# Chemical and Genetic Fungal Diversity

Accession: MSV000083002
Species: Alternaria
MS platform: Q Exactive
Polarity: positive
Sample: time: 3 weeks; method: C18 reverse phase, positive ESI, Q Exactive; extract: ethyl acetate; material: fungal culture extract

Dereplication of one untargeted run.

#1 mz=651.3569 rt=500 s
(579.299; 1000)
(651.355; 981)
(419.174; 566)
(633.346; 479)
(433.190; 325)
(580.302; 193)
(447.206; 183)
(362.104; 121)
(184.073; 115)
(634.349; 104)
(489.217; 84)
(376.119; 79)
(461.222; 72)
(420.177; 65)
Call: The ion is best explained as C31H55O14+.
Annotated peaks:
  184.073: C9H12O4+•
  419.174: C15H31O13+
  433.190: C16H33O13+
  447.206: C17H35O13+
  461.222: C18H37O13+ (C13H18O lost)
  489.217: C19H37O14+ (C12H18 lost)
  579.299: C27H47O13+ (C4H8O lost)
  633.346: C31H53O13+ (H2O lost)
  651.355: C31H55O14+ precursor

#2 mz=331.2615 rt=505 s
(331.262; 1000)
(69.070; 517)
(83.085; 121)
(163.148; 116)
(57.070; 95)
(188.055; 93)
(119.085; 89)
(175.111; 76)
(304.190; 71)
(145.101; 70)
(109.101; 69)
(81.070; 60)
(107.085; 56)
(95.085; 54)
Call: The ion is C22H35O2+. (p = 1.00).
Annotated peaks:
  57.070: C4H9+
  69.070: C5H9+
  81.070: C6H9+
  83.085: C6H11+
  95.085: C7H11+
  107.085: C8H11+
  109.101: C8H13+
  119.085: C9H11+
  145.101: C11H13+ (C11H22O2 lost)
  163.148: C12H19+ (C10H16O2 lost)
  175.111: C12H15O+ (C10H20O lost)
  331.262: C22H35O2+ precursor

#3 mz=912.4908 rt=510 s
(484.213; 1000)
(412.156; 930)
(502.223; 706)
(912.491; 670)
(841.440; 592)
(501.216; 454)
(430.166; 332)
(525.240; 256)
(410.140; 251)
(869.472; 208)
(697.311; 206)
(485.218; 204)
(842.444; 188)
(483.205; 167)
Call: No confident match or formula.

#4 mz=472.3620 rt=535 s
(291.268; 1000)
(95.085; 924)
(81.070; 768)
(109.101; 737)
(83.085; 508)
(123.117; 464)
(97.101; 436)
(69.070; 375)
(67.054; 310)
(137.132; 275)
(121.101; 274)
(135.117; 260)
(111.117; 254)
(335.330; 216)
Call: C26H50NO6+; most likely C26H46O6 as [M+NH4]+. No structure assigned. (p = 0.95).
Annotated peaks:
  67.054: C5H7+
  69.070: C5H9+
  81.070: C6H9+
  83.085: C6H11+
  95.085: C7H11+
  97.101: C7H13+
  109.101: C8H13+
  111.117: C8H15+
  121.101: C9H13+
  123.117: C9H15+
  135.117: C10H15+
  137.132: C10H17+
  291.268: C20H35O+ (C6H15NO5 lost)
  335.330: C23H43O+ (C3H7NO5 lost)

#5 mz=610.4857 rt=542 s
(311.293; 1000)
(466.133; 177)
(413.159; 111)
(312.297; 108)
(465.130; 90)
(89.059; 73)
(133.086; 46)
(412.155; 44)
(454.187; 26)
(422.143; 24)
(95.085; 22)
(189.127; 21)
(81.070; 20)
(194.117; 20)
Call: C32H68NO9+; most likely C32H64O9 as [M+NH4]+. No structure assigned. (p = 0.98).
Annotated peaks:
  311.293: C20H39O2+
Candidates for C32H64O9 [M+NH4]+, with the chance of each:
  0.49 CCCCCCCCCCCCCCCCCC(=O)OCCOCCOCCOCCOCCOCCOCCO
  0.51 not listed

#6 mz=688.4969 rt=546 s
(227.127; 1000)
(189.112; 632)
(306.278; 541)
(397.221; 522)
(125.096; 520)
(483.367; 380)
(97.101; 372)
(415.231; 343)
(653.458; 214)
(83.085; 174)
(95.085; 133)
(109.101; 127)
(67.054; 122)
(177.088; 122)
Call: The ion is C37H70NO10+. Likely class: Glycerolipids. (p = 1.00).
Annotated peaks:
  67.054: C5H7+
  83.085: C6H11+
  95.085: C7H11+
  97.101: C7H13+
  109.101: C8H13+
  125.096: C8H13O+
  189.112: C9H17O4+
  227.127: C12H19O4+
  306.278: C20H36NO+
  415.231: C21H35O8+
  483.367: C28H51O6+
  653.458: C37H65O9+ (H2O + NH3 lost)

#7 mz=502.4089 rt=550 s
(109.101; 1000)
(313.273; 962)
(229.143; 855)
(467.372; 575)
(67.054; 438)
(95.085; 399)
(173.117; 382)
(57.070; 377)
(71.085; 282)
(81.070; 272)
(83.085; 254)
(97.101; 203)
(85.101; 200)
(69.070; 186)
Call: Tentative composition C28H56NO6+.
Annotated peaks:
  57.070: C4H9+
  67.054: C5H7+
  69.070: C5H9+
  71.085: C5H11+
  81.070: C6H9+
  83.085: C6H11+
  85.101: C6H13+
  95.085: C7H11+
  97.101: C7H13+
  109.101: C8H13+
  173.117: C9H17O3+
  229.143: C12H21O4+
  313.273: C19H37O3+ (C9H19NO3 lost)
  467.372: C28H51O5+ (H2O + NH3 lost)

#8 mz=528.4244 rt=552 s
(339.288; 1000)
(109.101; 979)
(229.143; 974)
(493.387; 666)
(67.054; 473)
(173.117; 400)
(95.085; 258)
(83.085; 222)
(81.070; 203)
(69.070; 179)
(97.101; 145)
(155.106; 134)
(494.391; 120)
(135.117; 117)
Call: The ion is C30H58NO6+. Likely class: Glycerolipids. (p = 1.00).
Annotated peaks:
  67.054: C5H7+
  69.070: C5H9+
  81.070: C6H9+
  83.085: C6H11+
  95.085: C7H11+
  97.101: C7H13+
  109.101: C8H13+
  135.117: C10H15+
  155.106: C9H15O2+
  173.117: C9H17O3+
  229.143: C12H21O4+
  339.288: C21H39O3+ (C9H19NO3 lost)
  493.387: C30H53O5+ (H2O + NH3 lost)

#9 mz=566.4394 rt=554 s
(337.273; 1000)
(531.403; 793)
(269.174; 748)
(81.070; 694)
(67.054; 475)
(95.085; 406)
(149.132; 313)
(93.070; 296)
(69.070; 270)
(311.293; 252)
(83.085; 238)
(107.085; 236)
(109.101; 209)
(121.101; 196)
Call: The ion is C33H60NO6+. (p = 0.98).
Annotated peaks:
  67.054: C5H7+
  69.070: C5H9+
  81.070: C6H9+
  83.085: C6H11+
  93.070: C7H9+
  95.085: C7H11+
  107.085: C8H11+
  109.101: C8H13+
  121.101: C9H13+
  149.132: C11H17+
  269.174: C15H25O4+
  311.293: C20H39O2+
  337.273: C21H37O3+
  531.403: C33H55O5+ (H2O + NH3 lost)

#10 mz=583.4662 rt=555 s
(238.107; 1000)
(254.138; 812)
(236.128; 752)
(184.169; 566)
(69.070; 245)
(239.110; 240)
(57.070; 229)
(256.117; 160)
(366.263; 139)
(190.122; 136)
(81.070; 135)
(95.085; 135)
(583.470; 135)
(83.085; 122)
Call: The ion is C33H63N2O6+. Another ion of the same compound would help confirm this. (p = 0.92).
Annotated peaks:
  57.070: C4H9+
  69.070: C5H9+
  81.070: C6H9+
  83.085: C6H11+
  95.085: C7H11+
  184.169: C11H22NO+
  190.122: C12H16NO+
  236.128: C13H18NO3+
  238.107: C12H16NO4+
  254.138: C13H20NO4+
  256.117: C12H18NO5+
  366.263: C21H36NO4+
  583.470: C33H63N2O6+ precursor

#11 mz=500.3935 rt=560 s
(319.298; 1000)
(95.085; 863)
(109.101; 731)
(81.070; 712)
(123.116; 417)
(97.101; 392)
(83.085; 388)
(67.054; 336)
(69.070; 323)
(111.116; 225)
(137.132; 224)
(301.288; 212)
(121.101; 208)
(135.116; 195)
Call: C28H54NO6+; most likely C28H50O6 as [M+NH4]+. No structure assigned. (p = 0.93).
Annotated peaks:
  67.054: C5H7+
  69.070: C5H9+
  81.070: C6H9+
  83.085: C6H11+
  95.085: C7H11+
  97.101: C7H13+
  109.101: C8H13+
  111.116: C8H15+
  121.101: C9H13+
  123.116: C9H15+
  135.116: C10H15+
  137.132: C10H17+
  319.298: C22H39O+ (C6H15NO5 lost)

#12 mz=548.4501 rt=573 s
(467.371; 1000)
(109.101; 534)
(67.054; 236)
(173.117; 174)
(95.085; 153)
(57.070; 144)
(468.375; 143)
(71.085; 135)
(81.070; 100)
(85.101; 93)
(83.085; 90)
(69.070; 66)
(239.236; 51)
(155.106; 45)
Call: C30H62NO7+; most likely C30H58O7 as [M+NH4]+. No structure assigned. (p = 0.95).
Annotated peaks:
  57.070: C4H9+
  67.054: C5H7+
  69.070: C5H9+
  71.085: C5H11+
  81.070: C6H9+
  83.085: C6H11+
  85.101: C6H13+
  95.085: C7H11+
  109.101: C8H13+
  155.106: C9H15O2+
  173.117: C9H17O3+
  239.236: C16H31O+
  467.371: C28H51O5+ (C2H11NO2 lost)

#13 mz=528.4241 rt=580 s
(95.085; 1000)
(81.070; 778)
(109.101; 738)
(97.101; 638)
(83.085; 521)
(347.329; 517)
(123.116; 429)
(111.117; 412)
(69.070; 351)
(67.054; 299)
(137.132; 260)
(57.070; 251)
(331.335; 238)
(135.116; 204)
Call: Tentative composition C30H58NO6+. (p = 0.82).
Annotated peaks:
  57.070: C4H9+
  67.054: C5H7+
  69.070: C5H9+
  81.070: C6H9+
  83.085: C6H11+
  95.085: C7H11+
  97.101: C7H13+
  109.101: C8H13+
  111.117: C8H15+
  123.116: C9H15+
  135.116: C10H15+
  137.132: C10H17+
  331.335: C24H43+ (C6H15NO6 lost)
  347.329: C24H43O+ (C6H15NO5 lost)

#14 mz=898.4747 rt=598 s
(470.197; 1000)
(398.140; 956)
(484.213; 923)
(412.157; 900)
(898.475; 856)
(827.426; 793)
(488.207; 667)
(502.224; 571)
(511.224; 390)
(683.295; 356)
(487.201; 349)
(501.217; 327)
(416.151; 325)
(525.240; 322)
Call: No confident match or formula.

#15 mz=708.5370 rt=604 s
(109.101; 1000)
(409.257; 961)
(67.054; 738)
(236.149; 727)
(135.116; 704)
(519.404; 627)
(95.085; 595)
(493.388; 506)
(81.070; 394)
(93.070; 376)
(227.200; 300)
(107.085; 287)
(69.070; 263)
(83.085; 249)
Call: The ion is C41H74NO8+. Likely class: Glycerolipids. (p = 0.96).
Annotated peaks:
  67.054: C5H7+
  69.070: C5H9+
  81.070: C6H9+
  83.085: C6H11+
  93.070: C7H9+
  95.085: C7H11+
  107.085: C8H11+
  109.101: C8H13+
  135.116: C10H15+
  227.200: C14H27O2+
  236.149: C10H22NO5+
  409.257: C23H37O6+
  493.388: C30H53O5+
  519.404: C32H55O5+ (C9H19NO3 lost)

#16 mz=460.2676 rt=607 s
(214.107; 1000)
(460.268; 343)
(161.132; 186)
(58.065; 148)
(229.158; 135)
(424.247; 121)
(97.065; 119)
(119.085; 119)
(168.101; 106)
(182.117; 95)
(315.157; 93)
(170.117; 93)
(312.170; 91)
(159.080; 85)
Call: C26H38NO6+; most likely C26H37NO6 as [M+H]+. No structure assigned. (p = 0.83).
Annotated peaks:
  58.065: C3H8N+
  97.065: C6H9O+
  119.085: C9H11+
  159.080: C11H11O+
  161.132: C12H17+
  168.101: C9H14NO2+
  170.117: C9H16NO2+
  182.117: C10H16NO2+
  214.107: C10H16NO4+
  229.158: C16H21O+
  424.247: C26H34NO4+ (2 H2O lost)
  460.268: C26H38NO6+ precursor

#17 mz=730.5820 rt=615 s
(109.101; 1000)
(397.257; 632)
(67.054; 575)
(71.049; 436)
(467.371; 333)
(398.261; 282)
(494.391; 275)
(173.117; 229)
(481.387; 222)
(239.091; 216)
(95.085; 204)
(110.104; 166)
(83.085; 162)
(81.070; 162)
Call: C41H80NO9+; most likely C41H76O9 as [M+NH4]+. No structure assigned. (p = 0.94).
Annotated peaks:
  67.054: C5H7+
  71.049: C4H7O+
  81.070: C6H9+
  83.085: C6H11+
  95.085: C7H11+
  109.101: C8H13+
  173.117: C9H17O3+
  239.091: C12H15O5+
  397.257: C22H37O6+
  467.371: C28H51O5+
  481.387: C29H53O5+

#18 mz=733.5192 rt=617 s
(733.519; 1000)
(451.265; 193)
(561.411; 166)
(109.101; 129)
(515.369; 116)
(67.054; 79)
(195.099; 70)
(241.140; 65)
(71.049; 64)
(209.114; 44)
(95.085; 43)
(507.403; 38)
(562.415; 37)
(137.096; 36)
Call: C41H74NaO9+; most likely C41H74O9 as [M+Na]+. No structure assigned. Another ion of the same compound would help confirm this. (p = 0.90).
Annotated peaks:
  67.054: C5H7+
  71.049: C4H7O+
  95.085: C7H11+
  109.101: C8H13+
  137.096: C9H13O+
  195.099: C9H16NaO3+
  209.114: C10H18NaO3+
  241.140: C11H22NaO4+
  451.265: C23H40NaO7+
  507.403: C31H55O5+
  515.369: C30H52NaO5+
  561.411: C32H58NaO6+ (C9H16O3 lost)
  733.519: C41H74NaO9+ precursor

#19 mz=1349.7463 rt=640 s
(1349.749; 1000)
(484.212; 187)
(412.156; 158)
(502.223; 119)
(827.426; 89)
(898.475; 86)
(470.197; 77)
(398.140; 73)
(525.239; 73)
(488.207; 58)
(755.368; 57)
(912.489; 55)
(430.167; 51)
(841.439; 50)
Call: Not annotated.

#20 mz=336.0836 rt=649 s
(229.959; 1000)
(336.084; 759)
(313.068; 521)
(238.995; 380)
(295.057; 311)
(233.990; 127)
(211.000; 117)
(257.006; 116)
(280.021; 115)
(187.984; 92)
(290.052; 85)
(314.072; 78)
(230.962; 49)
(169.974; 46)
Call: No confident match or formula.

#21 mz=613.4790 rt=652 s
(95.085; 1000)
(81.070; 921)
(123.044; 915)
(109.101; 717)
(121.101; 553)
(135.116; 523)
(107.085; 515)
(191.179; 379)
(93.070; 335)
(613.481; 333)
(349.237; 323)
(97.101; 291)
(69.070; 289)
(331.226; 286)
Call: The ion is C37H66NaO5+. Another ion of the same compound would help confirm this. (p = 0.90).
Annotated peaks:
  69.070: C5H9+
  81.070: C6H9+
  93.070: C7H9+
  95.085: C7H11+
  97.101: C7H13+
  107.085: C8H11+
  109.101: C8H13+
  121.101: C9H13+
  123.044: C7H7O2+
  135.116: C10H15+
  191.179: C14H23+
  331.226: C21H31O3+
  349.237: C21H33O4+
  613.481: C37H66NaO5+ precursor
